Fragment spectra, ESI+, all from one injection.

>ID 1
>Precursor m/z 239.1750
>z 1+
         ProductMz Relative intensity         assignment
           89.0600              23.57
           90.9765               2.61
          105.0333               2.26
          121.0642               2.49
          133.0861               9.38
          149.0600              17.57
          151.0764               2.52
          176.1077               2.60
          194.1178             100.00       C11H16NO2+
          221.1658               3.96
Call: Likely formula C13H22N2O2 ([M+H]+, ion C13H23N2O2+). tR 92 s.
Chance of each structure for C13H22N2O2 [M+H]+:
- CN(C)Cc1cc(CO)cc(CN(C)C)c1O (in silico), p=8%
- 2,6-bis[(dimethylamino)methyl]-4-methoxyphenol, COc1cc(CN(C)C)c(O)c(CN(C)C)c1, p=6%
- CN(C)Cc1cc(CO)c(O)c(CN(C)C)c1 (in silico), p=5%
- something else, p=81%

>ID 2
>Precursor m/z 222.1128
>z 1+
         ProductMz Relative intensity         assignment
           81.0544               4.33
           91.0543              15.43            C7H7+
          118.8349               3.95
          119.0492              47.63           C8H7O+
          135.0442               7.94          C8H7O2+
          163.0393              21.61          C9H7O3+
          178.1230              41.58        C11H16NO+
          222.1126             100.00 C12H16NO3+ (precursor)
Call: Ion formula C12H16NO3+; adduct and structure open. tR 102 s.

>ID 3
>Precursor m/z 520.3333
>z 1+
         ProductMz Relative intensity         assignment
           87.0440              10.32          C4H7O2+
           89.0598             100.00          C4H9O2+
          133.0862              67.87         C6H13O3+
          177.1122              22.88         C8H17O4+
          405.7923               4.76
          503.3076              10.63       C22H47O12+
Call: [M+NH4]+ of undecaethylene glycol (C22H46O12); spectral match. OCCOCCOCCOCCOCCOCCOCCOCCOCCOCCOCCO. Belongs to Organooxygen compounds. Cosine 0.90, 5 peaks. tR 185 s.

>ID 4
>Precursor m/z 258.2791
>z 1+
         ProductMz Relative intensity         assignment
           83.0856              14.32           C6H11+
           97.1014              12.02           C7H13+
          101.0025               2.84
          151.9857               2.70
          240.2688             100.00         C16H34N+
          254.0667               2.63
          258.2794              54.25 C16H36NO+ (precursor)
Call: Likely formula C16H35NO ([M+H]+, ion C16H36NO+). tR 297 s.
Chance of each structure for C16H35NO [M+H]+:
- 1-aminohexadecan-2-ol, CCCCCCCCCCCCCCC(O)CN, p=22%
- CCCCCCCCCCCCC(O)CCCN (in silico), p=3%
- something else, p=75%

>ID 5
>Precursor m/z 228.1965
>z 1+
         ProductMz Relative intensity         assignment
           81.0703              27.17            C6H9+
           83.0858              30.87           C6H11+
           85.0651               8.54           C5H9O+
           93.0700              10.36            C7H9+
           95.0856             100.00           C7H11+
           97.0651               8.56           C6H9O+
           97.1014              27.20           C7H13+
          105.0696               6.59            C8H9+
          109.1013              64.57           C8H13+
          116.9519              21.23
          117.9596              10.91
          118.9676              30.30
          119.0862               9.48           C9H11+
          119.9752              50.16
          133.1012              21.15          C10H13+
          134.9617               7.44
          146.9611               6.65
          147.1161               8.32          C11H15+
          151.1486              10.69          C11H19+
          163.9409              23.75
          163.9650              68.04
          175.1486              83.78          C13H19+
          181.9509               9.35
          181.9755               6.97
          193.1587              37.41         C13H21O+
          195.0305               6.23
          211.1699               7.42        C13H23O2+
          228.1969               7.81 C13H26NO2+ (precursor)
Call: Ion formula C13H26NO2+; adduct and structure open. tR 311 s.

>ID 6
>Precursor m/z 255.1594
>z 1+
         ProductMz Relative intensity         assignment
           95.0857               3.80
          109.1014              16.77           C8H13+
          111.0806               3.81
          125.0961               3.40
          135.0804               3.65
          137.0962               4.42          C9H13O+
          139.0754              11.88         C8H11O2+
          149.1330              10.43          C11H17+
          151.1484              12.41          C11H19+
          153.0915               2.75
          167.1435               7.82         C11H19O+
          173.1001               3.19
          175.1484               3.60
          191.1436               3.15
          193.1593               3.79
          195.1382             100.00        C12H19O2+
          255.1614               8.33 C14H23O4+ (precursor)
Call: Ion formula C14H23O4+; adduct and structure open. tR 317 s.

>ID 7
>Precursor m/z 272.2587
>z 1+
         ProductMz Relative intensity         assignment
           86.0603               6.59          C4H8NO+
          100.0758              14.70         C5H10NO+
          195.1382              15.22
          254.2481             100.00        C16H32NO+
          255.1593               9.85
          272.2585              37.87 C16H34NO2+ (precursor)
Call: Likely formula C16H33NO2 ([M+H]+, ion C16H34NO2+). tR 318 s.
Chance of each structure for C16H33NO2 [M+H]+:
- CCCCCCCCCCCCN1CCOC(O)C1 (in silico), p=11%
- something else, p=89%

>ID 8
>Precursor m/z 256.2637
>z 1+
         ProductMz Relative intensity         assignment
           81.0701               8.06            C6H9+
           83.0856               2.81           C6H11+
           85.1014              11.88           C6H13+
           89.0598              10.56
           95.0858              21.90           C7H11+
          109.1013               7.89           C8H13+
          133.0862               3.68
          169.1588              15.91         C11H21O+
          238.2536               3.64         C16H32N+
          239.1501               3.54
          239.2377              24.06         C16H31O+
          256.2637             100.00 C16H34NO+ (precursor)
Call: Likely formula C16H33NO ([M+H]+, ion C16H34NO+). tR 322 s.
Chance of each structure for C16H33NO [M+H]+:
- 1-aminohexadecan-6-one, CCCCCCCCCCC(=O)CCCCCN, p=28%
- something else, p=72%

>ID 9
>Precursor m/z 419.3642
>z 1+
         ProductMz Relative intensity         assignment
          105.0701              59.81            C8H9+
          117.0701              21.75            C9H9+
          122.0966               3.81
          131.0859              35.28          C10H11+
          143.0855               5.99          C11H11+
          355.3008               7.53         C25H39O+
          384.3270             100.00        C26H42NO+
          401.3538              31.79       C26H45N2O+
Call: Ion formula C26H47N2O2+; adduct and structure open. tR 325 s.

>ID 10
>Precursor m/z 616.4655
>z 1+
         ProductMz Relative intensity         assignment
           99.0806               3.59
          115.0755              11.04         C6H11O2+
          117.0912             100.00         C6H13O2+
          175.1330              40.94         C9H19O3+
          194.8126               2.18
          233.1748              17.77        C12H25O4+
          447.3505               4.34
Call: [M+NH4]+ of C30H62O11: PPG (10), CC(O)COC(C)COC(C)COC(C)COC(C)COC(C)COC(C)COC(C)COC(C)COC(C)CO, or an isomer much like it. Likely class: Organooxygen compounds. tR 326 s.
Chance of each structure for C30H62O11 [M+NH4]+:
- PPG (10), CC(O)COC(C)COC(C)COC(C)COC(C)COC(C)COC(C)COC(C)COC(C)COC(C)CO, p=48%
- CC(O)COC(C)COC(C)COC(C)COC(C)COCC(C)OCC(C)OCC(C)OCC(C)OCC(C)O, p=10%
- something else, p=42%

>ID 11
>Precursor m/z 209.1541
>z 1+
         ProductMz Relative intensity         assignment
           80.9480               1.29
           82.9455               1.15
           83.0859               1.83           C6H11+
           84.9598               7.20
           94.0849               1.01
           95.0859               4.64           C7H11+
          107.0857               1.84           C8H11+
          109.1012               2.03           C8H13+
          117.9592               4.98
          121.1011               1.37           C9H13+
          125.0962               8.53          C8H13O+
          135.1169               5.28          C10H15+
          143.9958               1.33
          150.0667               2.32
          153.0913               1.63         C9H13O2+
          153.1274              12.87         C10H17O+
          193.1230               2.55        C12H17O2+
          209.1539             100.00 C13H21O2+ (precursor)
Call: Ion formula C13H21O2+; adduct and structure open. tR 328 s.

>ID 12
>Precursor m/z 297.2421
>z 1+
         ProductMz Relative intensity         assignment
           79.0544               7.70            C6H7+
           81.0700              46.75            C6H9+
           83.0856               9.56           C6H11+
           85.0965               5.67
           88.8927               5.16
           90.9769               5.30
           92.9808               5.37
           93.0698               9.40            C7H9+
           95.0494               8.80           C6H7O+
           95.0856              61.67           C7H11+
           97.0650               7.48           C6H9O+
           97.1011               8.48           C7H13+
           99.0800               8.99          C6H11O+
          107.0857              12.79           C8H11+
          109.1013              31.62           C8H13+
          111.0804               7.37          C7H11O+
          119.0859               5.46           C9H11+
          121.1014              26.71           C9H13+
          123.1170               9.87           C9H15+
          135.1169              29.71          C10H15+
          139.1000               5.88
          147.1172               9.23          C11H15+
          149.1323               8.11          C11H17+
          161.1338               8.64
          256.2627              24.78
          261.2209              29.00         C18H29O+
          279.2316             100.00        C18H31O2+
          297.2438              11.96 C18H33O3+ (precursor)
Call: Ion formula C18H33O3+; adduct and structure open. tR 336 s.

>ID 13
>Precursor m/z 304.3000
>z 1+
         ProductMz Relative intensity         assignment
           80.0498              10.16           C5H6N+
           90.9766               2.47
           91.0544              25.90            C7H7+
           91.9296               0.59
          212.2376              14.34         C14H30N+
          304.2996             100.00 C21H38N+ (precursor)
Call: Ion formula C21H38N+; adduct and structure open. Likely class: Benzene and substituted derivatives. tR 342 s.

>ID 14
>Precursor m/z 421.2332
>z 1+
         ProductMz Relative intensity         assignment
           80.9481               1.98
           90.9769               1.25
          115.9942               1.23
          146.9819              32.64       C2H5NaO4P+
          203.0446               5.76      C6H13NaO4P+
          221.0550               9.45      C6H15NaO5P+
          289.1761               1.42
          316.7130               1.29
          320.1458               1.29
          321.1442              30.74     C12H27NaO6P+
          344.1074               1.40
          421.2333             100.00 C18H39NaO7P+ (precursor)
Call: Likely formula C18H39O7P ([M+Na]+, ion C18H39NaO7P+). Likely class: Organic phosphoric acids and derivatives. tR 350 s.
Chance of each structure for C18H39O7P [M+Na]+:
- Tri(butoxyethyl)phosphate, CCCCOCCOP(=O)(OCCOCCCC)OCCOCCCC, p=17%
- something else, p=83%

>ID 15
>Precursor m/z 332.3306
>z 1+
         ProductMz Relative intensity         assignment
           91.0543              40.41            C7H7+
           91.9289               1.07
           95.0853               0.87
          105.0336               0.99
          149.0599              11.76
          216.0893               0.89
          240.2687              25.42         C16H34N+
          269.2115               1.11
          332.3311             100.00 C23H42N+ (precursor)
Call: Ion formula C23H42N+; adduct and structure open. Likely class: Benzene and substituted derivatives. tR 351 s.

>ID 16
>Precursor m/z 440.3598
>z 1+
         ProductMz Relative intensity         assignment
           83.0858               3.69
           85.1014              40.58           C6H13+
           87.0442              15.25          C4H7O2+
           89.0598             100.00          C4H9O2+
           91.9289               2.91
          109.0309               2.20
          117.0914               2.64
          133.0861              56.69         C6H13O3+
          141.1639               2.71
          177.1126              19.18         C8H17O4+
          179.9424               2.26
          229.2163               4.73        C14H29O2+
          239.1509               3.25
          283.1749              22.88        C12H27O7+
          358.0055               2.50
          423.3328              31.45        C22H47O7+
Call: Likely formula C22H46O7 ([M+NH4]+, ion C22H50NO7+). Likely class: Organooxygen compounds. tR 351 s.
Chance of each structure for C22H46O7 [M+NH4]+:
- CCCCCCCCCCOCCOCCOCCOCCOCCOCCO, p=45%
- CC(C)CCCCCCCOCCOCCOCCOCCOCCOCCO, p=6%
- something else, p=49%

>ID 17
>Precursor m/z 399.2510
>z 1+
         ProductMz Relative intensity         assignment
           83.0857              27.05           C6H11+
           98.9843              16.50           H4O4P+
          101.0962              39.04          C6H13O+
          124.9998               5.67         C2H6O4P+
          143.0107              16.38         C2H8O5P+
          199.0732             100.00        C6H16O5P+
          243.0994               3.14        C8H20O6P+
          299.1614              38.18       C12H28O6P+
          399.2520               7.54 C18H40O7P+ (precursor)
Call: Level 2: Tri(butoxyethyl)phosphate | C18H39O7P | [M+H]+ | CCCCOCCOP(=O)(OCCOCCCC)OCCOCCCC Stereochemistry is not determined. Class: Organic phosphoric acids and derivatives. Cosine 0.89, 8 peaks. tR 354 s.

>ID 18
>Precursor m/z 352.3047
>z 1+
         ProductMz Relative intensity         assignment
           83.0857               5.52           C6H11+
           85.1015              34.59           C6H13+
           85.8663               4.56
           87.9296               4.24
           89.0598             100.00
           95.0855               9.35           C7H11+
          109.1014               5.09           C8H13+
          125.1178               4.43
          133.0863              41.28
          138.0161               4.35
          180.9139               5.07
          186.9738               4.96
          195.1230              57.18         C8H19O5+
          303.2918               5.00
          335.2783              43.87        C18H39O5+
Call: Likely formula C18H38O5 ([M+NH4]+, ion C18H42NO5+). Likely class: Organooxygen compounds. tR 358 s.
Chance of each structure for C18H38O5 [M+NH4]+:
- 2-[2-[2-(2-decoxyethoxy)ethoxy]ethoxy]ethanol, CCCCCCCCCCOCCOCCOCCOCCO, p=37%
- 2-[2-[2-[2-(8-methylnonoxy)ethoxy]ethoxy]ethoxy]ethanol, CC(C)CCCCCCCOCCOCCOCCOCCO, p=5%
- something else, p=58%

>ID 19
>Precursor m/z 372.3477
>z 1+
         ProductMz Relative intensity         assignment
           81.0701              68.26            C6H9+
           83.0857              80.71           C6H11+
           85.1015              10.30           C6H13+
           89.0599               9.89
           93.0700              17.53            C7H9+
           95.0855              58.89           C7H11+
           97.1014             100.00           C7H13+
          107.0856              21.33           C8H11+
          109.1015              36.18           C8H13+
          111.1167              42.46           C8H15+
          121.1015              29.64           C9H13+
          123.1170              21.34           C9H15+
          125.1328              18.76           C9H17+
          133.1015               9.69
          135.1168              22.01          C10H15+
          137.1323               9.57
          147.1171              10.68
          149.1328              21.39          C11H17+
          161.1328              10.20
          175.1487               9.06
          283.2632              10.41
          301.2889              19.56
          309.2800              10.26
          319.2992              50.29
          336.3264              10.94
          337.3087              16.26        C22H41O2+
          354.3368              19.54
          355.3217              29.74        C22H43O3+
Call: Level 3: related to the [M+H]+ ion of a known compound, NCCCCCCCCCCCCCCCC(=O)C1CCCCC1, with +H2O2 (+34.0055 Da). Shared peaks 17, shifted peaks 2. Likely C22H45NO3, observed as [M+H]+. The link is tentative. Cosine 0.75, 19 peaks. tR 361 s.

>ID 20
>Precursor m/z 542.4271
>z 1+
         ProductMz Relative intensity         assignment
           85.1014              19.14           C6H13+
           87.0442               8.85          C4H7O2+
           89.0599             100.00          C4H9O2+
           97.1012               2.64           C7H13+
           99.1169               3.54           C7H15+
          117.0906               2.11         C6H13O2+
          131.0701               2.76         C6H11O3+
          133.0862              61.52         C6H13O3+
          155.1798               3.48          C11H23+
          177.1127              17.26         C8H17O4+
          221.1397               2.11        C10H21O5+
          243.2321               3.48        C15H31O2+
          283.1760               2.35        C12H27O7+
          287.2580               3.14
          327.2026               2.60        C14H31O8+
          371.2286              10.31        C16H35O9+
          447.3481               2.07
          525.4017              11.74        C27H57O9+
Call: Level 3: related to the [M+NH4]+ ion of Polidocanol, CCCCCCCCCCCCOCCOCCOCCOCCOCCOCCOCCOCCOCCO, with -C3H6O (-58.0419 Da). (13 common, 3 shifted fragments) That gives C27H56O9 ([M+NH4]+). The link is tentative. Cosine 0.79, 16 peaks. tR 365 s.

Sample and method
Instrument: Q-Exactive
Run type: blank
Method: positive mode
Dataset: DOM Scripps Pier - 02162016 - concentration
